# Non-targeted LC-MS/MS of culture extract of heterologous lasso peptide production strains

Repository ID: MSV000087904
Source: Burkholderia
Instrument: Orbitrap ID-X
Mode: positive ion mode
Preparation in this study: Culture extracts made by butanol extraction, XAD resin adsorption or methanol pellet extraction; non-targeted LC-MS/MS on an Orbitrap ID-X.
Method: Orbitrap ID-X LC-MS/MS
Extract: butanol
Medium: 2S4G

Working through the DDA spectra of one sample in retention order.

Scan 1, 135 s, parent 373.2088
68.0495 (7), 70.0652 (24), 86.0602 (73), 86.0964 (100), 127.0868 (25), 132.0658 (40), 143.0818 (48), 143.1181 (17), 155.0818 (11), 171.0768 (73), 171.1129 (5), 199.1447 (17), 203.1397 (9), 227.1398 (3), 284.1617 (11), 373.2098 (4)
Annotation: Ion C16H29N4O6+, likely [M+H]+ of C16H28N4O6; structure open. Confidence 1.00.
Peaks:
  68.0495 = C4H6N+
  70.0652 = C4H8N+
  86.0602 = C4H8NO+
  86.0964 = C5H12N+
  127.0868 = C6H11N2O+
  132.0658 = C5H10NO3+
  143.0818 = C6H11N2O2+
  143.1181 = C7H15N2O+
  155.0818 = C7H11N2O2+
  171.0768 = C7H11N2O3+
  171.1129 = C8H15N2O2+
  199.1447 = C10H19N2O2+
  203.1397 = C9H19N2O3+
  373.2098 = precursor

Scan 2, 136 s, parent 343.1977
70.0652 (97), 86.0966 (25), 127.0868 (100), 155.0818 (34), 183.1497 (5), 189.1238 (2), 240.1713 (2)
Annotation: Ion C15H27N4O5+, likely [M+H]+ of C15H26N4O5; structure open. Confidence 0.99.
Peaks:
  70.0652 = C4H8N+
  86.0966 = C5H12N+
  127.0868 = C6H11N2O+
  155.0818 = C7H11N2O2+
  183.1497 = C10H19N2O+

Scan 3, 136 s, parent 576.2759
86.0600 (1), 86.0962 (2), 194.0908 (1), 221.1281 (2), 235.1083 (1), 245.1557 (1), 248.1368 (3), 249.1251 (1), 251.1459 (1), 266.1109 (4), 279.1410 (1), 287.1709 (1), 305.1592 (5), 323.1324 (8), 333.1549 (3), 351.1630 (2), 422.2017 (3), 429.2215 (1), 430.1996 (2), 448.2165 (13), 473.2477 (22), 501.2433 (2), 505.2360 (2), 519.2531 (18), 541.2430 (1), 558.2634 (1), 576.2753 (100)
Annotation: Ion C24H39N7NaO8+, likely [M+Na]+ of C24H39N7O8; structure open. Confidence 0.97.
Peaks:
  86.0600 = C4H8NO+
  86.0962 = C5H12N+
  194.0908 = C7H13N3NaO2+
  221.1281 = C12H17N2O2+
  235.1083 = C12H15N2O3+
  248.1368 = C11H19N3NaO2+
  249.1251 = C16H18NaO+
  266.1109 = C10H17N3NaO4+
  279.1410 = C8H19N6O5+
  287.1709 = C12H23N4O4+
  422.2017 = C17H29N5NaO6+
  473.2477 = C21H34N6NaO5+
  501.2433 = C22H34N6NaO6+
  519.2531 = C22H36N6NaO7+
  558.2634 = C24H37N7NaO7+
  576.2753 = precursor

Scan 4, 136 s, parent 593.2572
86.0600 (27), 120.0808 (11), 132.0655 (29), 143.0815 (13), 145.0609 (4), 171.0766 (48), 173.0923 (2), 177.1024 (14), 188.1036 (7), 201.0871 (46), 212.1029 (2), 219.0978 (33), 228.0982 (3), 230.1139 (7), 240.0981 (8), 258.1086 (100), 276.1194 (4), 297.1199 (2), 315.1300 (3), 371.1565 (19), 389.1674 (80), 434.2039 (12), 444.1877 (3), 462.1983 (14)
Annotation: Ion C26H37N6O10+, likely [M+H]+ of C26H36N6O10; structure open. Confidence 0.99.
Peaks:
  86.0600 = C4H8NO+
  120.0808 = C8H10N+
  132.0655 = C5H10NO3+
  143.0815 = C6H11N2O2+
  171.0766 = C7H11N2O3+
  177.1024 = C10H13N2O+
  188.1036 = C7H14N3O3+
  201.0871 = C8H13N2O4+
  219.0978 = C8H15N2O5+
  230.1139 = C9H16N3O4+
  240.0981 = C10H14N3O4+
  258.1086 = C10H16N3O5+
  276.1194 = C10H18N3O6+
  371.1565 = C15H23N4O7+
  389.1674 = C15H25N4O8+
  462.1983 = C21H28N5O7+
Structure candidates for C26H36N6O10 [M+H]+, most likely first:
  NCC(=O)NC(Cc1ccccc1)C(=O)N1CC(O)CC1C(=O)NCC(=O)NC(CO)C(=O)N1CC(O)CC1C(=O)O (in silico) 0.21
  none of these 0.79

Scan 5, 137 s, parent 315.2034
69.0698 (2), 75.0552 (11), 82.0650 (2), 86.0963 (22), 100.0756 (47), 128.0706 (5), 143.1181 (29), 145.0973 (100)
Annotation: Ion C14H27N4O4+, likely [M+H]+ of C14H26N4O4; structure open. Likely class: Carboxylic acids and derivatives. Confidence 0.97.
Peaks:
  75.0552 = C2H7N2O+
  86.0963 = C5H12N+
  100.0756 = C5H10NO+
  128.0706 = C6H10NO2+
  143.1181 = C7H15N2O+
  145.0973 = C6H13N2O2+

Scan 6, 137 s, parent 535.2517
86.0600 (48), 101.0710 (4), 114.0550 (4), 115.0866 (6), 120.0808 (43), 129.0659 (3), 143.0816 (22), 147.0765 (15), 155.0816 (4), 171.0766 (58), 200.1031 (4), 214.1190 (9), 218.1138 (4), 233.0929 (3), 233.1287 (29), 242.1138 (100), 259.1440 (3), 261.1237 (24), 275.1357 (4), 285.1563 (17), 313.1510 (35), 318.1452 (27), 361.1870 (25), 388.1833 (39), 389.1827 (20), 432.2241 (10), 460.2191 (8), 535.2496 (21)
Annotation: Ion C24H35N6O8+, likely [M+H]+ of C24H34N6O8; structure open. Confidence 0.99.
Peaks:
  86.0600 = C4H8NO+
  101.0710 = C4H9N2O+
  114.0550 = C5H8NO2+
  115.0866 = C5H11N2O+
  120.0808 = C8H10N+
  143.0816 = C6H11N2O2+
  147.0765 = C5H11N2O3+
  155.0816 = C7H11N2O2+
  171.0766 = C7H11N2O3+
  200.1031 = C8H14N3O3+
  214.1190 = C9H16N3O3+
  233.1287 = C13H17N2O2+
  242.1138 = C10H16N3O4+
  261.1237 = C14H17N2O3+
  285.1563 = C12H21N4O4+
  313.1510 = C13H21N4O5+
  318.1452 = C16H20N3O4+
  388.1833 = C15H26N5O7+
  389.1827 = C19H25N4O5+
  432.2241 = C21H30N5O5+
  460.2191 = C22H30N5O6+
  535.2496 = precursor
Structure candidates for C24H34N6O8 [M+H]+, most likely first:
  CC(NC(=O)CNC(=O)C1CC(O)CN1C(=O)C(N)Cc1ccccc1)C(=O)NC(C)C(=O)NCC(=O)O (in silico) 0.21
  none of these 0.79

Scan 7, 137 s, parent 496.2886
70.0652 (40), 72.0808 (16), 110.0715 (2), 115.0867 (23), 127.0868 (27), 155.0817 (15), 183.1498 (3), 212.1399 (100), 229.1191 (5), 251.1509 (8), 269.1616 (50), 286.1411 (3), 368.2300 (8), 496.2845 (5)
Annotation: Ion C22H38N7O6+, likely [M+H]+ of C22H37N7O6; structure open. Confidence 0.99.
Peaks:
  70.0652 = C4H8N+
  72.0808 = C4H10N+
  115.0867 = C5H11N2O+
  127.0868 = C6H11N2O+
  155.0817 = C7H11N2O2+
  212.1399 = C10H18N3O2+
  251.1509 = C12H19N4O2+
  269.1616 = C12H21N4O3+
  368.2300 = C17H30N5O4+
  496.2845 = precursor

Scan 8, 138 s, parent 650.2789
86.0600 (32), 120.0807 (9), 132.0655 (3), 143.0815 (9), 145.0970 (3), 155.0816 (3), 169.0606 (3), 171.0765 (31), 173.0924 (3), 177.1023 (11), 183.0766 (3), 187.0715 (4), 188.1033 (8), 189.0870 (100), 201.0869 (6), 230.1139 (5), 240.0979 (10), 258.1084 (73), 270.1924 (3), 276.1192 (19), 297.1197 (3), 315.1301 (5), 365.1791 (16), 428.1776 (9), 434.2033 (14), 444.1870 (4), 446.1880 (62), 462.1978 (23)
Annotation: Ion C28H40N7O11+, likely [M+H]+ of C28H39N7O11; structure open. Confidence 0.96.
Peaks:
  86.0600 = C4H8NO+
  120.0807 = C8H10N+
  143.0815 = C6H11N2O2+
  171.0765 = C7H11N2O3+
  177.1023 = C10H13N2O+
  188.1033 = C7H14N3O3+
  189.0870 = C7H13N2O4+
  201.0869 = C8H13N2O4+
  230.1139 = C9H16N3O4+
  240.0979 = C10H14N3O4+
  258.1084 = C10H16N3O5+
  276.1192 = C10H18N3O6+
  315.1301 = C12H19N4O6+
  365.1791 = C12H25N6O7+
  428.1776 = C17H26N5O8+
  446.1880 = C17H28N5O9+

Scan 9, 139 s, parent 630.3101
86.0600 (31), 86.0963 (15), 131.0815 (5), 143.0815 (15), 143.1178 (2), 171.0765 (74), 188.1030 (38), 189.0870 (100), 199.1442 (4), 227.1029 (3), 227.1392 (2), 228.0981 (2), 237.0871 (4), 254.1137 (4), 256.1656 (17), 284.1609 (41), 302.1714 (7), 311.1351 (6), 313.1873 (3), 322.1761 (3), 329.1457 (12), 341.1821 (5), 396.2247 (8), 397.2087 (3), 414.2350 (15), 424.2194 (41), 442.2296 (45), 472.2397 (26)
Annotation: Ion C26H44N7O11+, likely [M+H]+ of C26H43N7O11; structure open. Likely class: Carboxylic acids and derivatives. Confidence 0.96.
Peaks:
  86.0600 = C4H8NO+
  86.0963 = C5H12N+
  131.0815 = C5H11N2O2+
  143.0815 = C6H11N2O2+
  171.0765 = C7H11N2O3+
  188.1030 = C7H14N3O3+
  189.0870 = C7H13N2O4+
  256.1656 = C12H22N3O3+
  472.2397 = C20H34N5O8+

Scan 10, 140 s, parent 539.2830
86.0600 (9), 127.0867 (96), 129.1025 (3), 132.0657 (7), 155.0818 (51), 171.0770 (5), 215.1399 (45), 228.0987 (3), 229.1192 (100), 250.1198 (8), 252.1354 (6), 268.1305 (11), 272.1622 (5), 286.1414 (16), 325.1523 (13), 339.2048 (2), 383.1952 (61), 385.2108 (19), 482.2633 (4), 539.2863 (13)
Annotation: Ion formula C24H39N6O8+; adduct and structure open. Another ion of the same compound would help confirm this. Confidence 0.92.
Peaks:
  86.0600 = C4H8NO+
  127.0867 = C6H11N2O+
  132.0657 = C5H10NO3+
  155.0818 = C7H11N2O2+
  171.0770 = C7H11N2O3+
  215.1399 = C10H19N2O3+
  268.1305 = C14H20O5+•
  325.1523 = C16H23NO6+•
  383.1952 = C22H27N2O4+
  539.2863 = precursor

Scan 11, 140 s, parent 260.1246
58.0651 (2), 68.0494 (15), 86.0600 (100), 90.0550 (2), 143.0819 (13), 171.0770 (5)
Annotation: Ion formula C10H18N3O5+; adduct and structure open. Confidence 1.00.
Peaks:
  68.0494 = C4H6N+
  86.0600 = C4H8NO+
  143.0819 = C6H11N2O2+
  171.0770 = C7H11N2O3+

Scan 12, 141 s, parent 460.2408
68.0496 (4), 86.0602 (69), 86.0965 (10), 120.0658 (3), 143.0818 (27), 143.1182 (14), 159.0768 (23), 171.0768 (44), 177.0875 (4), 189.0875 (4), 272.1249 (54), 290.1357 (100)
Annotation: Ion C19H34N5O8+, likely [M+H]+ of C19H33N5O8; structure open. Likely class: Carboxylic acids and derivatives. Confidence 0.99.
Peaks:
  68.0496 = C4H6N+
  86.0602 = C4H8NO+
  86.0965 = C5H12N+
  143.0818 = C6H11N2O2+
  143.1182 = C7H15N2O+
  159.0768 = C6H11N2O3+
  171.0768 = C7H11N2O3+
  177.0875 = C6H13N2O4+
  272.1249 = C11H18N3O5+
  290.1357 = C11H20N3O6+

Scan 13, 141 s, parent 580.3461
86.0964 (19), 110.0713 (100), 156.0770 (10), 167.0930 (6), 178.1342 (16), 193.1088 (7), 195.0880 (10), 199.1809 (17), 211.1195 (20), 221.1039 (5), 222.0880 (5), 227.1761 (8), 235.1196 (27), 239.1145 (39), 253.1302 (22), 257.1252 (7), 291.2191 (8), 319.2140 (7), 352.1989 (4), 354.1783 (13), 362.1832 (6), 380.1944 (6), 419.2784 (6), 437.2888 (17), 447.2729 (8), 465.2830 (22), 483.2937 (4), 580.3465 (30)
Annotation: Ion C27H46N7O7+, likely [M+H]+ of C27H45N7O7; structure open. Confidence 1.00.
Peaks:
  86.0964 = C5H12N+
  110.0713 = C5H8N3+
  156.0770 = C6H10N3O2+
  167.0930 = C7H11N4O+
  178.1342 = C10H16N3+
  193.1088 = C9H13N4O+
  195.0880 = C8H11N4O2+
  199.1809 = C11H23N2O+
  211.1195 = C9H15N4O2+
  221.1039 = C10H13N4O2+
  222.0880 = C10H12N3O3+
  227.1761 = C12H23N2O2+
  235.1196 = C11H15N4O2+
  239.1145 = C10H15N4O3+
  253.1302 = C11H17N4O3+
  257.1252 = C10H17N4O4+
  319.2140 = C17H27N4O2+
  354.1783 = C15H24N5O5+
  362.1832 = C17H24N5O4+
  483.2937 = C22H39N6O6+
  580.3465 = precursor

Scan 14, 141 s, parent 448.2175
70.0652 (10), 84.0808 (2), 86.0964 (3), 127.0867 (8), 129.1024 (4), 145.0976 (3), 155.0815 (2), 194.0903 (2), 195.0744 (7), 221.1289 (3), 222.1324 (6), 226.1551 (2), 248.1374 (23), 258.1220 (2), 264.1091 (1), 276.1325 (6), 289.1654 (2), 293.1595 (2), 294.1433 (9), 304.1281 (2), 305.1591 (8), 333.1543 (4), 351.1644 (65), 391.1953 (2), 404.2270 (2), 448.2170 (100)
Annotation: Ion C19H31N5NaO6+, likely [M+Na]+ of C19H31N5O6; structure open. Confidence 1.00.
Peaks:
  70.0652 = C4H8N+
  86.0964 = C5H12N+
  127.0867 = C6H11N2O+
  129.1024 = C6H13N2O+
  145.0976 = C6H13N2O2+
  195.0744 = C7H12N2NaO3+
  221.1289 = C12H17N2O2+
  222.1324 = C8H17N5NaO+
  248.1374 = C11H19N3NaO2+
  276.1325 = C12H19N3NaO3+
  294.1433 = C12H21N3NaO4+
  305.1591 = C13H22N4NaO3+
  333.1543 = C14H22N4NaO4+
  351.1644 = C14H24N4NaO5+
  448.2170 = precursor
Structure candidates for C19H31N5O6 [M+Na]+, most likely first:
  CC(C)C(NC(=O)C1CCCN1C(=O)CN)C(=O)NCC(=O)N1CCCC1C(=O)O 0.49
  none of these 0.51

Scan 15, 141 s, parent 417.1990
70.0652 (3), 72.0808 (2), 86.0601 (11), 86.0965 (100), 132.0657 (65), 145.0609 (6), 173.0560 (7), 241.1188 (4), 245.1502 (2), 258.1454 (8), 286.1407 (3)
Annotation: Ion C17H29N4O8+, likely [M+H]+ of C17H28N4O8; structure open. Confidence 1.00.
Peaks:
  86.0601 = C4H8NO+
  86.0965 = C5H12N+
  132.0657 = C5H10NO3+
  145.0609 = C5H9N2O3+
  173.0560 = C6H9N2O4+
  258.1454 = C11H20N3O4+
Structure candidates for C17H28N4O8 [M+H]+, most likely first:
  CCC(C)C(NC(=O)C(CC(=O)O)NC(=O)CN)C(=O)N1CC(O)CC1C(=O)O (in silico) 0.15
  CC(C)CC(NC(=O)C(CC(=O)O)NC(=O)CN)C(=O)N1CC(O)CC1C(=O)O (in silico) 0.04
  none of these 0.81

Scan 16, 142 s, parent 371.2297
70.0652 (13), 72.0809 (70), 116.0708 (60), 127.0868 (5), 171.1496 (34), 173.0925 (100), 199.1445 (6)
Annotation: Ion C17H31N4O5+, likely [M+H]+ of C17H30N4O5; structure open. Confidence 1.00.
Peaks:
  70.0652 = C4H8N+
  72.0809 = C4H10N+
  116.0708 = C5H10NO2+
  127.0868 = C6H11N2O+
  171.1496 = C9H19N2O+
  173.0925 = C7H13N2O3+
  199.1445 = C10H19N2O2+
Structure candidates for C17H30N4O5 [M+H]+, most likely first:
  CC(C)C(N)C(=O)NC(C(=O)NCC(=O)N1CCCC1C(=O)O)C(C)C (in silico) 0.20
  none of these 0.80

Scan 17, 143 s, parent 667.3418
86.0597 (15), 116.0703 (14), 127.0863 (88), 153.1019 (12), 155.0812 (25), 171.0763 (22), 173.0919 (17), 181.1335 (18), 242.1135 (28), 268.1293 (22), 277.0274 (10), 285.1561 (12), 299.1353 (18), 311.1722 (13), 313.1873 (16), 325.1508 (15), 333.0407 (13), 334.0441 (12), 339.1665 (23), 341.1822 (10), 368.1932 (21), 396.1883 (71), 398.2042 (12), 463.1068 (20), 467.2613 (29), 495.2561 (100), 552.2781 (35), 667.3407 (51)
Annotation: Ion C29H47N8O10+, likely [M+H]+ of C29H46N8O10; structure open. Confidence 0.98.
Peaks:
  86.0597 = C4H8NO+
  116.0703 = C5H10NO2+
  127.0863 = C6H11N2O+
  153.1019 = C8H13N2O+
  155.0812 = C7H11N2O2+
  171.0763 = C7H11N2O3+
  173.0919 = C7H13N2O3+
  181.1335 = C10H17N2O+
  242.1135 = C10H16N3O4+
  268.1293 = C12H18N3O4+
  398.2042 = C17H28N5O6+
  495.2561 = C22H35N6O7+
  552.2781 = C24H38N7O8+
  667.3407 = precursor

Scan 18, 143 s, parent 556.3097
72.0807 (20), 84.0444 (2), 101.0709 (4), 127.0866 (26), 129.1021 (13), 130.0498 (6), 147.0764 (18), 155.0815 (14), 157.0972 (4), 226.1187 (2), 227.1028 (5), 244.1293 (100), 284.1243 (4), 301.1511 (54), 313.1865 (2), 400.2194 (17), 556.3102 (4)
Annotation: Ion C24H42N7O8+, likely [M+H]+ of C24H41N7O8; structure open. Confidence 0.97.
Peaks:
  72.0807 = C4H10N+
  127.0866 = C6H11N2O+
  129.1021 = C6H13N2O+
  130.0498 = C5H8NO3+
  147.0764 = C5H11N2O3+
  155.0815 = C7H11N2O2+
  157.0972 = C7H13N2O2+
  227.1028 = C10H15N2O4+
  244.1293 = C10H18N3O4+
  301.1511 = C12H21N4O5+
  400.2194 = C17H30N5O6+
  556.3102 = precursor

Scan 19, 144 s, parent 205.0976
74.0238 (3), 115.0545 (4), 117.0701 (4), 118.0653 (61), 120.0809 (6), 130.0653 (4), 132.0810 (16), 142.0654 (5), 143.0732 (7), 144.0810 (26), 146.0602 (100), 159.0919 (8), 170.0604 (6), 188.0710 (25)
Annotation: Ion formula C11H13N2O2+; adduct and structure open. Possibly formed in the source. Confidence 1.00.
Peaks:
  117.0701 = C9H9+
  118.0653 = C8H8N+
  120.0809 = C8H10N+
  132.0810 = C9H10N+
  142.0654 = C10H8N+
  144.0810 = C10H10N+
  146.0602 = C9H8NO+
  159.0919 = C10H11N2+
  170.0604 = C11H8NO+
  188.0710 = C11H10NO2+

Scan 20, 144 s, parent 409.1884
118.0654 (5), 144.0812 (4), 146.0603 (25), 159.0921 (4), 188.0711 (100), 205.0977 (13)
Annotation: Ion formula C22H25N4O4+; adduct and structure open. Confidence 0.99.
Peaks:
  118.0654 = C8H8N+
  144.0812 = C10H10N+
  146.0603 = C9H8NO+
  188.0711 = C11H10NO2+
  205.0977 = C11H13N2O2+
Structure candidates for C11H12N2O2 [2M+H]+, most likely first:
  Tryptophan, NC(Cc1c[nH]c2ccccc12)C(=O)O 0.30
  none of these 0.70

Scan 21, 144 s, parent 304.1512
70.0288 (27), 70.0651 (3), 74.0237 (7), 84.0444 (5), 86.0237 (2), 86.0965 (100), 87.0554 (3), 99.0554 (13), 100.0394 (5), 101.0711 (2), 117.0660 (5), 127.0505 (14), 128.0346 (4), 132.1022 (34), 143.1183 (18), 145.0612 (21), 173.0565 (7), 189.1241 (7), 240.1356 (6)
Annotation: Ion C12H22N3O6+, likely [M+H]+ of C12H21N3O6; structure open. Likely class: Polypeptides. Confidence 0.96.
Peaks:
  70.0288 = C3H4NO+
  74.0237 = C2H4NO2+
  84.0444 = C4H6NO+
  86.0965 = C5H12N+
  99.0554 = C4H7N2O+
  100.0394 = C4H6NO2+
  117.0660 = C4H9N2O2+
  127.0505 = C5H7N2O2+
  132.1022 = C6H14NO2+
  143.1183 = C7H15N2O+
  145.0612 = C5H9N2O3+
  173.0565 = C6H9N2O4+
  189.1241 = C8H17N2O3+
Structure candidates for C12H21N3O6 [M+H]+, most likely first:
  Asp-Gly-Leu, CC(C)CC(NC(=O)CNC(=O)C(N)CC(=O)O)C(=O)O 0.16
  Asp-Gly-Ile, CCC(C)C(NC(=O)CNC(=O)C(N)CC(=O)O)C(=O)O 0.09
  none of these 0.75

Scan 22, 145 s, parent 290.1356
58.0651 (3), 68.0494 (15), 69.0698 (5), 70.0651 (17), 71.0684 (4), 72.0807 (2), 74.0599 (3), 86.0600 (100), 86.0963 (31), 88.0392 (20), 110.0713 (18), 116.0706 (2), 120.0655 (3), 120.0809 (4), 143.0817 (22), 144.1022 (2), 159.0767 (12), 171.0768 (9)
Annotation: Ion C11H20N3O6+, likely [M+H]+ of C11H19N3O6; structure open. Confidence 1.00.
Peaks:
  68.0494 = C4H6N+
  69.0698 = C5H9+
  70.0651 = C4H8N+
  86.0600 = C4H8NO+
  86.0963 = C5H12N+
  88.0392 = C3H6NO2+
  110.0713 = C5H8N3+
  143.0817 = C6H11N2O2+
  159.0767 = C6H11N2O3+
  171.0768 = C7H11N2O3+
Structure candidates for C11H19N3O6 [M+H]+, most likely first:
  CC(O)C(NC(=O)CNC(=O)C1CC(O)CN1)C(=O)O (in silico) 0.15
  none of these 0.85
